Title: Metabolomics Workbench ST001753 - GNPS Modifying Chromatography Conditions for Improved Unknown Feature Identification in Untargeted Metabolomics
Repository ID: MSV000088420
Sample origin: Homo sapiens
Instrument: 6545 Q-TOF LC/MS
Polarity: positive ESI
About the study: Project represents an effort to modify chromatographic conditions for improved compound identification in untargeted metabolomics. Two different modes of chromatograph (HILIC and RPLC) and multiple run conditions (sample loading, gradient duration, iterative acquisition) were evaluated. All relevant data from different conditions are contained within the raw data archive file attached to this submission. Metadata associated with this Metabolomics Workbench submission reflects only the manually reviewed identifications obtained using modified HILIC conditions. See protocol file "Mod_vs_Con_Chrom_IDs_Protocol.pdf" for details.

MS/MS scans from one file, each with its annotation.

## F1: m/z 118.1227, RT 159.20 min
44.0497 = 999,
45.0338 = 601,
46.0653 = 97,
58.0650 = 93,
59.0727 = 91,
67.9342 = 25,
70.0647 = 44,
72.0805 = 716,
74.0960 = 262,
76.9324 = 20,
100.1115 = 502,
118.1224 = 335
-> [M+H]+, C6H15NO, CCN(CC)CCO, N,N-Diethylethanolamine [level 2]

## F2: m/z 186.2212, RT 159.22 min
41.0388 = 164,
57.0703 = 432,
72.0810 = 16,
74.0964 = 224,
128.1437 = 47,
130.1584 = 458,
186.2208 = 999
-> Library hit: Tributylamine; C12H27N; [M+H]+; CCCCN(CCCC)CCCC.

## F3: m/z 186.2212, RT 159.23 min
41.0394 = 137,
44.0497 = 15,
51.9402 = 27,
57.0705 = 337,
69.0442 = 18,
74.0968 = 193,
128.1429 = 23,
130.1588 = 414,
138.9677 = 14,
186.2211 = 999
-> Putatively Tributylamine (C12H27N, [M+H]+): CCCCN(CCCC)CCCC

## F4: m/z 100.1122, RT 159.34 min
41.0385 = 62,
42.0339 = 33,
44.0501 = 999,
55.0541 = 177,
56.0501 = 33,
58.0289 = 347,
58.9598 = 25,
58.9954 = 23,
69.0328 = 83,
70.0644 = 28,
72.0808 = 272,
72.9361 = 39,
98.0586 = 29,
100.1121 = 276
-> Likely formula C6H13N ([M+H]+, ion C6H14N+).
Candidates for C6H13N [M+H]+, with the chance of each: CC1CCCCN1: 13%; Cyclohexylamine, NC1CCCCC1: 6%; 2,5-dimethylpyrrolidine, CC1CCC(C)N1: 3%; something else: 78%

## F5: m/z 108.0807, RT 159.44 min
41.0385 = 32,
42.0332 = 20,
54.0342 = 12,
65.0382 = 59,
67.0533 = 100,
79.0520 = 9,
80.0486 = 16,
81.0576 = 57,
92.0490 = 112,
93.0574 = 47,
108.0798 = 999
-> Neutral formula C7H9N ([M+H]+); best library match 2,6-Dimethylpyridine, SMILES n1c(C)cccc1C.

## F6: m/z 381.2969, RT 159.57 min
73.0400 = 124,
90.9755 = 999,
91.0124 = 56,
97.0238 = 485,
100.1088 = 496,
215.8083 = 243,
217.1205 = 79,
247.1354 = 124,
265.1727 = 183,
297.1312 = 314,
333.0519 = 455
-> Unknown.

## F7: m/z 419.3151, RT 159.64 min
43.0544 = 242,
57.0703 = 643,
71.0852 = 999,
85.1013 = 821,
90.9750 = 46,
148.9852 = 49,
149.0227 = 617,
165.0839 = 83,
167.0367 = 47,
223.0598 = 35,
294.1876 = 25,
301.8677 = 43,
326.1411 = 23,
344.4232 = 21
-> Bis(3,5,5-trimethylhexyl) phthalate, C26H42O4, [M+H]+, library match (level 2). SMILES CC(CCOC(=O)c1ccccc1C(=O)OCCC(C)CC(C)(C)C)CC(C)(C)C Stereochemistry is not determined.

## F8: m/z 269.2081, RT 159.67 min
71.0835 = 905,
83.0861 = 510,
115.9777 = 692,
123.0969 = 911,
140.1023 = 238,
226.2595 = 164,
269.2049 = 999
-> No annotation.

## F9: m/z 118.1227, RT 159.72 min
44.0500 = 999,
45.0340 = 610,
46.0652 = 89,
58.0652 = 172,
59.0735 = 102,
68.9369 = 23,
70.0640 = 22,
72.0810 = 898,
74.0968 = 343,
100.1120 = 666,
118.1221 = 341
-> [M+H]+ of N,N-Diethylethanolamine (C6H15NO); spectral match. CCN(CC)CCO

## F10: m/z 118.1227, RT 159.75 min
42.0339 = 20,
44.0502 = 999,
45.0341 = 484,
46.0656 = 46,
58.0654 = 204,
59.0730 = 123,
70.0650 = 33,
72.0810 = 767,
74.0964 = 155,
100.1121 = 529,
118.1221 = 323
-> Level 2: N,N-Diethylethanolamine | C6H15NO | [M+H]+ | CCN(CC)CCO

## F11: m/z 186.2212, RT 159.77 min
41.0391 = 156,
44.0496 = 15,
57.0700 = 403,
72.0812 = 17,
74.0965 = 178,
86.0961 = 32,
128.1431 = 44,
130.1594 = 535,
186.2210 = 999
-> [M+H]+, C12H27N, CCCCN(CCCC)CCCC, Tributylamine [level 2]

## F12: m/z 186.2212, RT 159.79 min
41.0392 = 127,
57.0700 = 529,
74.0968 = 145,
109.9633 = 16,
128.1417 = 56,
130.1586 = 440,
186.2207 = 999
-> Ion formula C12H28N+; adduct and structure open.
